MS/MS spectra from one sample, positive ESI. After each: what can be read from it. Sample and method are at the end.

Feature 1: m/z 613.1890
149.023 ... 11 C8H5O3+
193.050 ... 9 C10H9O4+
217.086 ... 9 C13H13O3+
255.085 ... 9 C12H15O6+
291.047 ... 6 C12H12NaO7+
323.148 ... 11 C17H23O6+
345.131 ... 4 C17H22NaO6+
359.112 ... 5 C19H19O7+
511.159 ... 4
525.137 ... 5
541.172 ... 9
555.184 ... 54
556.185 ... 6
613.188 ... 100 precursor
What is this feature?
C29H34NaO13+; most likely C29H34O13 as [M+Na]+. No structure assigned. Elutes at 15.2 min.

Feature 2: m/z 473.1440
69.070 ... 12 C5H9+
135.080 ... 5 C9H11O+
145.101 ... 6 C11H13+
149.023 ... 100 C8H5O3+
150.026 ... 7
163.039 ... 25 C9H7O3+
217.086 ... 14 C13H13O3+
221.044 ... 29 C11H9O5+
235.097 ... 19 C13H15O4+
249.111 ... 8 C14H17O4+
253.106 ... 7 C13H17O5+
321.168 ... 7
387.103 ... 8
415.139 ... 31 C22H23O8+ loss of C2H2O2
What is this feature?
Ion formula probably C24H25O10+. Elutes at 17.3 min.

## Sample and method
Source given for the study: environmental samples
Mass spectrometer: Q Exactive
Preparation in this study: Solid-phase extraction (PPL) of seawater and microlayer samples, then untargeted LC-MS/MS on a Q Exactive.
Extract: solid-phase extraction (PPL)
Material: dissolved organic matter
Setting: seaspray mesocosm
Study: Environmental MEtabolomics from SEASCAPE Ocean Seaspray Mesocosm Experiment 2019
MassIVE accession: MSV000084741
